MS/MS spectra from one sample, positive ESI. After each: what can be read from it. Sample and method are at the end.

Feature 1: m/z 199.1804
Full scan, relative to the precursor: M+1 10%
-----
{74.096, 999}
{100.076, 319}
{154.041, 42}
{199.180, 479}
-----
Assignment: C11H23N2O+; most likely C11H22N2O as [M+H]+. No structure assigned. Likely class: Organic carbonic acids and derivatives. Confidence 0.95. RT 4.8 min. Energy setting: 30.
Peak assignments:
- 74.096 = C4H12N+
- 100.076 = C5H10NO+ loss of C6H13N
- 199.180 = precursor
Structure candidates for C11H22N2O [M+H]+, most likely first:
- 0.20 3-cyclohexyl-1,1-diethylurea, CCN(CC)C(=O)NC1CCCCC1
- 0.80 not listed

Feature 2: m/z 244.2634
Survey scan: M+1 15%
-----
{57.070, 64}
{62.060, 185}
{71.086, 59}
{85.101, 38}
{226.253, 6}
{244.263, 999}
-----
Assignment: C15H34NO+; most likely C15H33NO as [M+H]+. No structure assigned. Confidence 0.99. RT 4.8 min. Energy setting: 30.
Peak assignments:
- 57.070 = C4H9+
- 62.060 = C2H8NO+
- 71.086 = C5H11+
- 85.101 = C6H13+
- 244.263 = precursor
Structure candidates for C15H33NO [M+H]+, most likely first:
- 0.16 2-(tridecan-2-ylamino)ethanol, CCCCCCCCCCCC(C)NCCO
- 0.84 not listed

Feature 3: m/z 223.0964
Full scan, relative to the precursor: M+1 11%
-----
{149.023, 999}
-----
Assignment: [M+H]+ of C12H14O4: Diethyl phthalate, CCOC(=O)c1ccccc1C(=O)OCC. Likely class: Benzene and substituted derivatives. Confidence 0.90. RT 4.8 min. Energy setting: 30.
Peak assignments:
- 149.023 = C8H5O3+ loss of C4H10O
Structure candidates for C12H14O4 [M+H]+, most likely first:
- 0.90 Diethyl phthalate, CCOC(=O)c1ccccc1C(=O)OCC
- 0.10 not listed

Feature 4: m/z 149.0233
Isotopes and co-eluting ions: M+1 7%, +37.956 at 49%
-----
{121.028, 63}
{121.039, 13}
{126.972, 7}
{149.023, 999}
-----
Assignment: Composition C8H5O3+; not identified further. May be an in-source fragment. Confidence 0.97. RT 4.8 min. Energy setting: 30.
Peak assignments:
- 121.028 = C7H5O2+ loss of CO
- 149.023 = precursor

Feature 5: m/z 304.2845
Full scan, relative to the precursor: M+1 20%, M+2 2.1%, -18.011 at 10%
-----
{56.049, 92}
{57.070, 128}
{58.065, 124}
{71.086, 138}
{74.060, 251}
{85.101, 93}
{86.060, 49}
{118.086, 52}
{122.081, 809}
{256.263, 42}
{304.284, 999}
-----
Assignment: Composition C17H38NO3+; not identified further. Confidence 0.96. RT 4.8 min. Energy setting: 30.
Peak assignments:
- 56.049 = C3H6N+
- 57.070 = C4H9+
- 58.065 = C3H8N+
- 71.086 = C5H11+
- 74.060 = C3H8NO+
- 85.101 = C6H13+
- 86.060 = C4H8NO+
- 118.086 = C5H12NO2+
- 122.081 = C4H12NO3+
- 256.263 = C16H34NO+ loss of CH4O2
- 304.284 = precursor

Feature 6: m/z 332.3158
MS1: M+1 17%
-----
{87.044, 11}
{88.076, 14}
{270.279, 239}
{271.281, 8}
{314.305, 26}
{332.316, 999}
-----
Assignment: C19H42NO3+; most likely C19H41NO3 as [M+H]+. No structure assigned. Confidence 0.84. RT 4.8 min. Energy setting: 30.
Peak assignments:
- 87.044 = C4H7O2+
- 88.076 = C4H10NO+
- 270.279 = C17H36NO+ loss of C2H6O2
- 314.305 = C19H40NO2+ loss of H2O
- 332.316 = precursor
Structure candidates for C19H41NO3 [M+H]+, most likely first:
- 0.16 CCCCCCCCCCCCCN(CCO)CCOCCO (in silico)
- 0.84 not listed

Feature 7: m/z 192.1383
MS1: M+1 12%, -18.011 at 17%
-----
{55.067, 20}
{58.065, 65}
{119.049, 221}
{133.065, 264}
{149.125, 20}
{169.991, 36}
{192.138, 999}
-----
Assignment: C12H18NO+; most likely C12H17NO as [M+H]+. No structure assigned. Confidence 0.95. RT 4.9 min. Energy setting: 30.
Peak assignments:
- 58.065 = C3H8N+
- 119.049 = C8H7O+ loss of C4H11N
- 133.065 = C9H9O+ loss of C3H9N
- 192.138 = precursor
Structure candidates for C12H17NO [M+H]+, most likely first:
- 0.33 DEET, CCN(CC)C(=O)c1cccc(C)c1
- 0.67 not listed

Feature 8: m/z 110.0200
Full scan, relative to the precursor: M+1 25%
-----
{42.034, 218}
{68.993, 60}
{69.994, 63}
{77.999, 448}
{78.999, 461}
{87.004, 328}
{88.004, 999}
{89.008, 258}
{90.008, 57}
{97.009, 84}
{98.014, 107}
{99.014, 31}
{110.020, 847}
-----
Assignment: Unknown. RT 4.9 min. Energy setting: 30.

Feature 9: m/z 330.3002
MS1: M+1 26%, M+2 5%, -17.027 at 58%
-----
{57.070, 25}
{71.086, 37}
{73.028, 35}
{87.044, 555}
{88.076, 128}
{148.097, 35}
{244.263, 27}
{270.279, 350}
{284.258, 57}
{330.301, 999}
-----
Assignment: Composition C19H40NO3+; not identified further. Confidence 0.98. RT 4.9 min. Energy setting: 30.
Peak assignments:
- 57.070 = C4H9+
- 71.086 = C5H11+
- 73.028 = C3H5O2+
- 87.044 = C4H7O2+
- 88.076 = C4H10NO+
- 148.097 = C6H14NO3+
- 244.263 = C15H34NO+ loss of C4H6O2
- 270.279 = C17H36NO+ loss of C2H4O2
- 284.258 = C17H34NO2+ loss of C2H6O
- 330.301 = precursor
Structure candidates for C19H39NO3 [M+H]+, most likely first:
- 0.14 CCCCCCCCCCCCCN(CCO)CCOC(C)=O (in silico)
- 0.86 not listed

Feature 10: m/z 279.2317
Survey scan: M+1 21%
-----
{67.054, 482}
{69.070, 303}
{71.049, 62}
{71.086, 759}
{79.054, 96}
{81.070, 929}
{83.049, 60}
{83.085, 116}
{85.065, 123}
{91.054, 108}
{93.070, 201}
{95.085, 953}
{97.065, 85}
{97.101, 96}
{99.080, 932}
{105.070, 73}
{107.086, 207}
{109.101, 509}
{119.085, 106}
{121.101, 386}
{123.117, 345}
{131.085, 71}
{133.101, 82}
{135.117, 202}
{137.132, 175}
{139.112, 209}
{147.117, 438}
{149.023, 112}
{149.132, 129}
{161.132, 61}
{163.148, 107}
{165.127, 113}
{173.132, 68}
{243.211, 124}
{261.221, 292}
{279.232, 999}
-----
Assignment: Composition C18H31O2+; not identified further. Likely class: Fatty Acyls. Confidence 1.00. RT 4.9 min. Energy setting: 30.
Peak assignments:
- 67.054 = C5H7+
- 69.070 = C5H9+
- 71.049 = C4H7O+
- 71.086 = C5H11+
- 79.054 = C6H7+
- 81.070 = C6H9+
- 83.049 = C5H7O+
- 83.085 = C6H11+
- 85.065 = C5H9O+
- 91.054 = C7H7+
- 93.070 = C7H9+
- 95.085 = C7H11+
- 97.065 = C6H9O+
- 97.101 = C7H13+
- 99.080 = C6H11O+
- 105.070 = C8H9+
- 107.086 = C8H11+
- 109.101 = C8H13+
- 119.085 = C9H11+
- 121.101 = C9H13+
- 123.117 = C9H15+
- 131.085 = C10H11+
- 133.101 = C10H13+
- 135.117 = C10H15+
- 137.132 = C10H17+
- 139.112 = C9H15O+
- 147.117 = C11H15+
- 149.132 = C11H17+
- 161.132 = C12H17+
- 163.148 = C12H19+
- 165.127 = C11H17O+
- 243.211 = C18H27+ loss of 2 H2O
- 261.221 = C18H29O+ loss of H2O
- 279.232 = precursor

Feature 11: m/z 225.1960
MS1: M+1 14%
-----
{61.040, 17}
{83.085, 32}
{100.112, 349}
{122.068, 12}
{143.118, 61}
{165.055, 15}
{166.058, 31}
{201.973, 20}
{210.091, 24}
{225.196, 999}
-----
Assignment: [M+H]+ of C13H24N2O: Dicyclohexylurea, O=C(NC1CCCCC1)NC1CCCCC1. Likely class: Organic carbonic acids and derivatives. Confidence 0.94. RT 4.9 min. Energy setting: 30.
Peak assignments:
- 83.085 = C6H11+
- 100.112 = C6H14N+
- 143.118 = C7H15N2O+ loss of C6H10
- 225.196 = precursor
Structure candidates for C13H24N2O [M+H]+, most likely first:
- 0.94 Dicyclohexylurea, O=C(NC1CCCCC1)NC1CCCCC1
- 0.06 not listed

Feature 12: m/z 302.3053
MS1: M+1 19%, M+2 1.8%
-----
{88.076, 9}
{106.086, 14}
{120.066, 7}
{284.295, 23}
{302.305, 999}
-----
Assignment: Composition C18H40NO2+; not identified further. Confidence 1.00. RT 4.9 min. Energy setting: 30.
Peak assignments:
- 284.295 = C18H38NO+ loss of H2O
- 302.305 = precursor

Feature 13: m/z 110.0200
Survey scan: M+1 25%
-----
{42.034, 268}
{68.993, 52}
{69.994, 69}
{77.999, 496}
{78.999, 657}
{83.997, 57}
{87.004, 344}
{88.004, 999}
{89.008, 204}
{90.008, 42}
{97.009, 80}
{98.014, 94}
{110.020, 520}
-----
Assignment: No confident match or formula. RT 5.0 min. Energy setting: 30.

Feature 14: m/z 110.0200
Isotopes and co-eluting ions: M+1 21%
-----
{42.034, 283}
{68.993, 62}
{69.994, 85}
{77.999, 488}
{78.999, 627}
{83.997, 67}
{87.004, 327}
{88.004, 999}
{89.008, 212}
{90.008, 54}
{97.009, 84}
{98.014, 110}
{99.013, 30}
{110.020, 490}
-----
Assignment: Not annotated. RT 5.0 min. Energy setting: 30.

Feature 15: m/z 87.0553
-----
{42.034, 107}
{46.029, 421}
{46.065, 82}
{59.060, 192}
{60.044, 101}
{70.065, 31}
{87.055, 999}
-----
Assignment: Composition C3H7N2O+; not identified further. Confidence 1.00. RT 5.0 min. Energy setting: 30.
Peak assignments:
- 42.034 = C2H4N+ loss of CH3NO
- 46.029 = CH4NO+ loss of C2H3N
- 59.060 = C2H7N2+ loss of CO
- 60.044 = C2H6NO+ loss of HCN
- 87.055 = precursor

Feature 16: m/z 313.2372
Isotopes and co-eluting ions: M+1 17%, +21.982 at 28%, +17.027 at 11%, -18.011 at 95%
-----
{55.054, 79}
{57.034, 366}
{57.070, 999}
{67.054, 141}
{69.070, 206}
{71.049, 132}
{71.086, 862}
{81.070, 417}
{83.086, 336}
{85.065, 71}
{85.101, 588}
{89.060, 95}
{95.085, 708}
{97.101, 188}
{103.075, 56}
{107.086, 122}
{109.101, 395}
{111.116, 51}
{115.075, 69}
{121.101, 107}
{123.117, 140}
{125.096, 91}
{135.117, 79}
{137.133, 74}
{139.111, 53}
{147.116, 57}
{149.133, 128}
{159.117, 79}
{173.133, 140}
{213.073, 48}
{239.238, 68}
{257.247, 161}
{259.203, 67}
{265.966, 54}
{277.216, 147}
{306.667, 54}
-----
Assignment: Composition C18H33O4+; not identified further. Confidence 0.95. RT 5.1 min. Energy setting: 30.
Peak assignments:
- 55.054 = C4H7+
- 57.034 = C3H5O+
- 57.070 = C4H9+
- 67.054 = C5H7+
- 69.070 = C5H9+
- 71.049 = C4H7O+
- 71.086 = C5H11+
- 81.070 = C6H9+
- 83.086 = C6H11+
- 85.065 = C5H9O+
- 85.101 = C6H13+
- 95.085 = C7H11+
- 97.101 = C7H13+
- 103.075 = C5H11O2+
- 107.086 = C8H11+
- 109.101 = C8H13+
- 115.075 = C6H11O2+
- 121.101 = C9H13+
- 123.117 = C9H15+
- 125.096 = C8H13O+
- 135.117 = C10H15+
- 137.133 = C10H17+
- 139.111 = C9H15O+
- 149.133 = C11H17+
- 159.117 = C12H15+
- 257.247 = C16H33O2+ loss of C2O2
- 277.216 = C18H29O2+ loss of 2 H2O

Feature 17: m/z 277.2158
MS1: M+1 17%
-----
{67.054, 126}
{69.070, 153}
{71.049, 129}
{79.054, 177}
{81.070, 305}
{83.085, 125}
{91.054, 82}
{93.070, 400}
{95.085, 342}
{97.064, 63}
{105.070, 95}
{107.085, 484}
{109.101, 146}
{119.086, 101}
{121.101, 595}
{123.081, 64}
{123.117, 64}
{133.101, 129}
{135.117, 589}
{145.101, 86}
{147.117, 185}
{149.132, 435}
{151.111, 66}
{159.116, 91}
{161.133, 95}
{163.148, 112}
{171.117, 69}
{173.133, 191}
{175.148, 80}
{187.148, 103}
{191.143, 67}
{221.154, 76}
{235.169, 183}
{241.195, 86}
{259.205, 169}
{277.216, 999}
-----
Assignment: Composition C18H29O2+; not identified further. Confidence 1.00. RT 5.1 min. Energy setting: 30.
Peak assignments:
- 67.054 = C5H7+
- 69.070 = C5H9+
- 71.049 = C4H7O+
- 79.054 = C6H7+
- 81.070 = C6H9+
- 83.085 = C6H11+
- 91.054 = C7H7+
- 93.070 = C7H9+
- 95.085 = C7H11+
- 97.064 = C6H9O+
- 105.070 = C8H9+
- 107.085 = C8H11+
- 109.101 = C8H13+
- 119.086 = C9H11+
- 121.101 = C9H13+
- 123.081 = C8H11O+
- 123.117 = C9H15+
- 133.101 = C10H13+
- 135.117 = C10H15+
- 145.101 = C11H13+
- 147.117 = C11H15+
- 149.132 = C11H17+
- 151.111 = C10H15O+
- 159.116 = C12H15+
- 161.133 = C12H17+
- 163.148 = C12H19+
- 173.133 = C13H17+
- 175.148 = C13H19+
- 187.148 = C14H19+ loss of C4H10O2
- 191.143 = C13H19O+ loss of C5H10O
- 221.154 = C14H21O2+ loss of C4H8
- 235.169 = C15H23O2+ loss of C3H6
- 241.195 = C18H25+ loss of 2 H2O
- 259.205 = C18H27O+ loss of H2O
- 277.216 = precursor

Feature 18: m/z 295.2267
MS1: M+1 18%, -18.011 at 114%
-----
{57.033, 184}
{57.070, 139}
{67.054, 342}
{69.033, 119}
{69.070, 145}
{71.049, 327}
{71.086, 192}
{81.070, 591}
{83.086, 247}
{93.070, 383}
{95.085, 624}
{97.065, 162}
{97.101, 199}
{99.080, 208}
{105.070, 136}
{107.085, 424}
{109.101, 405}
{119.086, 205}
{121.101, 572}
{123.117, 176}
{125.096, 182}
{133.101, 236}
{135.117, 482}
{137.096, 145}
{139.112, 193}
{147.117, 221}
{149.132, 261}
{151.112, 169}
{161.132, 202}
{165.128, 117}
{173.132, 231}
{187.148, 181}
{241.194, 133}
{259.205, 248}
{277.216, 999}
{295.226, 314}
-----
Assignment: Composition C18H31O3+; not identified further. Confidence 1.00. RT 5.1 min. Energy setting: 30.
Peak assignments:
- 57.033 = C3H5O+
- 57.070 = C4H9+
- 67.054 = C5H7+
- 69.033 = C4H5O+
- 69.070 = C5H9+
- 71.049 = C4H7O+
- 71.086 = C5H11+
- 81.070 = C6H9+
- 83.086 = C6H11+
- 93.070 = C7H9+
- 95.085 = C7H11+
- 97.065 = C6H9O+
- 97.101 = C7H13+
- 99.080 = C6H11O+
- 105.070 = C8H9+
- 107.085 = C8H11+
- 109.101 = C8H13+
- 119.086 = C9H11+
- 121.101 = C9H13+
- 123.117 = C9H15+
- 125.096 = C8H13O+
- 133.101 = C10H13+
- 135.117 = C10H15+
- 137.096 = C9H13O+
- 139.112 = C9H15O+
- 147.117 = C11H15+
- 149.132 = C11H17+
- 151.112 = C10H15O+
- 161.132 = C12H17+
- 165.128 = C11H17O+
- 259.205 = C18H27O+ loss of 2 H2O
- 277.216 = C18H29O2+ loss of H2O
- 295.226 = precursor

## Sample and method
Species: Lacticaseibacillus casei
Mass spectrometer: Thermo Orbitrap Exploris 120
Genotype: evolved strain
Time: 2 hours
Dose: 1.5 mM
Material: bacterial cells
Medium: MRS
Treatment: hydrogen peroxide oxidative stress
Method: positive ion mode, reversed phase
Study: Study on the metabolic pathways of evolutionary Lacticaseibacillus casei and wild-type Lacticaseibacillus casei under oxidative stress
